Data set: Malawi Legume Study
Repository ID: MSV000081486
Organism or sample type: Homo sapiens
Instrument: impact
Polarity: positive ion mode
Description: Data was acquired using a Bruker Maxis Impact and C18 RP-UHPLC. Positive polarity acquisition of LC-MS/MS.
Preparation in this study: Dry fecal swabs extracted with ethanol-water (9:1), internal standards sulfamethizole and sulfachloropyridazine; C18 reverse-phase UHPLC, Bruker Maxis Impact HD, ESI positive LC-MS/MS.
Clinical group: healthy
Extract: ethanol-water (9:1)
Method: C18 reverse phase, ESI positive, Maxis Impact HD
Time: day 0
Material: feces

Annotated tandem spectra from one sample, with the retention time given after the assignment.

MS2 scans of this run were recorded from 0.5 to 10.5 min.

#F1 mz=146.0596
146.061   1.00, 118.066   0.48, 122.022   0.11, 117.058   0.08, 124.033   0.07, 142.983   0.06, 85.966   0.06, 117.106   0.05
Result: Ion formula C9H8NO+; adduct and structure open. Observed at 0.9 min.

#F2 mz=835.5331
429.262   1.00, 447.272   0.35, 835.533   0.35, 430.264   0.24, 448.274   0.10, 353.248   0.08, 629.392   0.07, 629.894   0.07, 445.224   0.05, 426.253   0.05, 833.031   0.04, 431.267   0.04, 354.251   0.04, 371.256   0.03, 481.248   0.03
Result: Ion formula C48H76NaO10+; adduct and structure open. Likely class: Steroids and steroid derivatives. Observed at 4.2 min.

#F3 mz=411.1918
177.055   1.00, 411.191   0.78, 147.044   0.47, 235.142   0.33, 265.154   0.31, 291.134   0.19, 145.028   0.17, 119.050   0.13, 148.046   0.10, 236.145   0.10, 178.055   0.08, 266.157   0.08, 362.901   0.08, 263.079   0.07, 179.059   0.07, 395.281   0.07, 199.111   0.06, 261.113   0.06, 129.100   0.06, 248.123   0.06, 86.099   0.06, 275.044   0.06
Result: C23H27N2O5+; most likely C23H26N2O5 as [M+H]+. No structure assigned. Observed at 3.4 min.
Candidates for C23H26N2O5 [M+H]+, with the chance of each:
- COc1cc(C=CC(=O)NCCCCNC(=O)C=Cc2ccc(O)cc2)ccc1O (39%)
- Coumaroyl feruloylputrescine, COc1cc(C=CC(=O)N(CCCCN)C(=O)C=Cc2ccc(O)cc2)ccc1O (5%)
- not listed (56%)

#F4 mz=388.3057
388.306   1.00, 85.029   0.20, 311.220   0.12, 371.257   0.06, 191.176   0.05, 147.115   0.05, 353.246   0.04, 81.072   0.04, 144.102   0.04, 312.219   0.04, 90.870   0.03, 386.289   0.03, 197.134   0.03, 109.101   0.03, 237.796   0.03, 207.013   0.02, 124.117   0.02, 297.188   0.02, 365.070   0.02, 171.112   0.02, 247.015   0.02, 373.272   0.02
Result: Level 3: CAR 14:0;O | C21H41NO5 | [M+H]+. Only the carbons, unsaturation and extra oxygens of the chain are known. Observed at 4.4 min.

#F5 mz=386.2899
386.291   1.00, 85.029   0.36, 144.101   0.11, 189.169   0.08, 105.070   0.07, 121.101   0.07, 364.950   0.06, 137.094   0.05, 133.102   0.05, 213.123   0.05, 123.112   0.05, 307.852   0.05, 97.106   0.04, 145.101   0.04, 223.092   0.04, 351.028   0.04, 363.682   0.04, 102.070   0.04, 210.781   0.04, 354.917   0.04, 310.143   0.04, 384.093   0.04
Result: [M+H]+ of CAR 14:1;O, C21H39NO5 (rule-based lipid annotation). Observed at 4.2 min.

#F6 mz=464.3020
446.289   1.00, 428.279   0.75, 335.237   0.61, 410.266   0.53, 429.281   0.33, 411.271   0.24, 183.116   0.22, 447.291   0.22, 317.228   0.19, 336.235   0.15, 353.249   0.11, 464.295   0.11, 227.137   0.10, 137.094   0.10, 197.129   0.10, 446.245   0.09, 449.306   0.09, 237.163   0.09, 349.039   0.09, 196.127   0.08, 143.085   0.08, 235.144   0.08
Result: C26H42NO6+; most likely C26H41NO6 as [M+H]+. No structure assigned. Observed at 3.8 min.
Candidates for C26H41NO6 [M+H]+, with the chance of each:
- 7-oxo-glycodeoxycholate, CC(CCC(=O)NCC(=O)O)C1CCC2C3C(=O)CC4CC(O)CCC4(C)C3CC(O)C12C (44%)
- not listed (56%)

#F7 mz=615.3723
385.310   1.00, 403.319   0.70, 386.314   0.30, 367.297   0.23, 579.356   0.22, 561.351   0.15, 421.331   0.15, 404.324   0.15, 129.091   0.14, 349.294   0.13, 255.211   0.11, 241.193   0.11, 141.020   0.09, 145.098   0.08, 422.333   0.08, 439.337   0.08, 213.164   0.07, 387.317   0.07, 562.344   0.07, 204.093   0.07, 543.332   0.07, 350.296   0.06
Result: C32H55O11+; most likely C32H54O11 as [M+H]+. No structure assigned. Observed at 4.1 min.

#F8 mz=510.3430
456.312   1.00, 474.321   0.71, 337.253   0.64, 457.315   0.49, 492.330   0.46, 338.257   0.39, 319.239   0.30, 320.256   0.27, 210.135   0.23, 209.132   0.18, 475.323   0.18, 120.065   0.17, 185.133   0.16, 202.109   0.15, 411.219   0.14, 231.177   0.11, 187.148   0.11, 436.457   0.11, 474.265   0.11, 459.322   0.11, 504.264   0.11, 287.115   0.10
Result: Ion formula C28H48NO7+; adduct and structure open. Likely class: Steroids and steroid derivatives. Observed at 4.1 min.
Candidates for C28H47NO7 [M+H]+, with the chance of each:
- CC(CCC(=O)NC(CCO)C(=O)O)C1CCC2C3C(O)CC4CC(O)CCC4(C)C3CC(O)C12C (in silico) (6%)
- Thr-CA, CC(O)C(NC(=O)CCC(C)C1CCC2C3C(O)CC4CC(O)CCC4(C)C3CC(O)C12C)C(=O)O (4%)
- not listed (90%)
